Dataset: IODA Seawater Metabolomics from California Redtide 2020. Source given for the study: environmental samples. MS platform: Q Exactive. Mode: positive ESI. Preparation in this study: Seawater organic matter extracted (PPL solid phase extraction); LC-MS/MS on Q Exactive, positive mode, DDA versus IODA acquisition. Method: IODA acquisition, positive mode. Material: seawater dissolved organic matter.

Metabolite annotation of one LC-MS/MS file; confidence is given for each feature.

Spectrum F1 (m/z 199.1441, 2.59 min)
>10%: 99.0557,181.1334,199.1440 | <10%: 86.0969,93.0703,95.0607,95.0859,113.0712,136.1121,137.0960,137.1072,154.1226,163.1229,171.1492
Composition C10H19N2O2+; not identified further. (p = 0.99).
Annotated peaks: 86.0969 C5H12N+; 93.0703 C7H9+; 95.0607 C5H7N2+; 95.0859 C7H11+; 99.0557 C4H7N2O+; 113.0712 C5H9N2O+; 136.1121 C9H14N+; 137.0960 C9H13O+; 137.1072 C8H13N2+; 154.1226 C9H16NO+; 163.1229 C10H15N2+; 171.1492 C9H19N2O+; 181.1334 C10H17N2O+; 199.1440 C10H19N2O2+ (precursor)

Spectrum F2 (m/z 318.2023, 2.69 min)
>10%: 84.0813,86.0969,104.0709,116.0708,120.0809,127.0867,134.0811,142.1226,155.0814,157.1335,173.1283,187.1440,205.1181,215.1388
C14H28N3O5+; most likely C14H27N3O5 as [M+H]+. No structure assigned. (p = 0.93).
Annotated peaks: 84.0813 C5H10N+; 86.0969 C5H12N+; 104.0709 C4H10NO2+; 116.0708 C5H10NO2+; 120.0809 C8H10N+; 127.0867 C6H11N2O+; 134.0811 C5H12NO3+; 142.1226 C8H16NO+; 155.0814 C7H11N2O2+; 157.1335 C8H17N2O+; 173.1283 C8H17N2O2+; 187.1440 C9H19N2O2+; 205.1181 C8H17N2O4+; 215.1388 C10H19N2O3+

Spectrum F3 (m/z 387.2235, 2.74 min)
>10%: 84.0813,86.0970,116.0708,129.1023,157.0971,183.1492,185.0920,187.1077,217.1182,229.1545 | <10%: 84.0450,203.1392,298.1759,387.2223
C17H31N4O6+; most likely C17H30N4O6 as [M+H]+. No structure assigned. Class: Polypeptides. (p = 0.91).
Annotated peaks: 84.0450 C4H6NO+; 84.0813 C5H10N+; 86.0970 C5H12N+; 116.0708 C5H10NO2+; 129.1023 C6H13N2O+; 157.0971 C7H13N2O2+; 183.1492 C10H19N2O+; 185.0920 C8H13N2O3+; 187.1077 C8H15N2O3+; 203.1392 C9H19N2O3+; 217.1182 C9H17N2O4+; 229.1545 C11H21N2O3+; 298.1759 C14H24N3O4+; 387.2223 C17H31N4O6+ (precursor)

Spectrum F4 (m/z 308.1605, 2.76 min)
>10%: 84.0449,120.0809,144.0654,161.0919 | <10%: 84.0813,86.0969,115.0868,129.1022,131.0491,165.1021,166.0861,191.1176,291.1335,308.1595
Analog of Phe-Gln (NC(=O)CCC(NC(=O)C(N)Cc1ccccc1)C(=O)O); mass difference +14.0157, +CH2. (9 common, 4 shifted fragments) That gives C15H21N3O4 ([M+H]+). Likely change: one more CH2 (methylated form or homolog). The scaffold is a hypothesis.
Annotated peaks: 84.0449 C4H6NO+; 84.0813 C5H10N+; 86.0969 C5H12N+; 115.0868 C5H11N2O+; 120.0809 C8H10N+; 129.1022 C6H13N2O+; 131.0491 C9H7O+; 144.0654 C6H10NO3+; 161.0919 C6H13N2O3+; 165.1021 C9H13N2O+; 191.1176 C11H15N2O+; 291.1335 C15H19N2O4+; 308.1595 C15H22N3O4+ (precursor)

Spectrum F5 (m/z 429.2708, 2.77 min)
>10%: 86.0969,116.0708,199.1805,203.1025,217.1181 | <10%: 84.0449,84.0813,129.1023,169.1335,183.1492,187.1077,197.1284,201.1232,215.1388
C20H37N4O6+; most likely C20H36N4O6 as [M+H]+. No structure assigned. Class: Polypeptides. (p = 0.95).
Annotated peaks: 84.0449 C4H6NO+; 84.0813 C5H10N+; 86.0969 C5H12N+; 116.0708 C5H10NO2+; 129.1023 C6H13N2O+; 169.1335 C9H17N2O+; 183.1492 C10H19N2O+; 187.1077 C8H15N2O3+; 197.1284 C10H17N2O2+; 199.1805 C11H23N2O+; 201.1232 C9H17N2O3+; 203.1025 C8H15N2O4+; 215.1388 C10H19N2O3+; 217.1181 C9H17N2O4+

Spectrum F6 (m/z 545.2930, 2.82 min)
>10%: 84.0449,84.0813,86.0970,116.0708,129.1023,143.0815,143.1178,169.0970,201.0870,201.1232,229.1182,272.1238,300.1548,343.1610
Composition C23H41N6O9+; not identified further. Another ion of the same compound would help confirm this. (p = 0.91).
Annotated peaks: 84.0449 C4H6NO+; 84.0813 C5H10N+; 86.0970 C5H12N+; 116.0708 C5H10NO2+; 129.1023 C6H13N2O+; 143.0815 C6H11N2O2+; 143.1178 C7H15N2O+; 169.0970 C8H13N2O2+; 201.0870 C8H13N2O4+; 201.1232 C9H17N2O3+; 229.1182 C10H17N2O4+; 272.1238 C11H18N3O5+; 300.1548 C13H22N3O5+; 343.1610 C14H23N4O6+

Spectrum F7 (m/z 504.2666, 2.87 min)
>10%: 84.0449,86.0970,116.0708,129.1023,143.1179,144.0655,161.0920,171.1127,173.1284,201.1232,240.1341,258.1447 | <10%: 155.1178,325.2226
C21H38N5O9+; most likely C21H37N5O9 as [M+H]+. No structure assigned. (p = 0.97).
Annotated peaks: 84.0449 C4H6NO+; 86.0970 C5H12N+; 116.0708 C5H10NO2+; 129.1023 C6H13N2O+; 143.1179 C7H15N2O+; 144.0655 C6H10NO3+; 155.1178 C8H15N2O+; 161.0920 C6H13N2O3+; 171.1127 C8H15N2O2+; 173.1284 C8H17N2O2+; 201.1232 C9H17N2O3+; 240.1341 C11H18N3O3+; 258.1447 C11H20N3O4+; 325.2226 C15H33O7+

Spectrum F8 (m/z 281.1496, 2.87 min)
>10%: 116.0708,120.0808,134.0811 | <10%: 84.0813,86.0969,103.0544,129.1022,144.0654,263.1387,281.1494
C14H21N2O4+; most likely C14H20N2O4 as [M+H]+. No structure assigned. Class: Carboxylic acids and derivatives. (p = 0.99).
Annotated peaks: 86.0969 C5H12N+; 116.0708 C5H10NO2+; 120.0808 C8H10N+; 134.0811 C5H12NO3+; 144.0654 C6H10NO3+; 263.1387 C14H19N2O3+; 281.1494 C14H21N2O4+ (precursor)
Candidates for C14H20N2O4 [M+H]+, with the chance of each: 0.21 COC(=O)C(NC(=O)C(N)Cc1ccccc1)C(C)O (in silico); 0.79 none of these
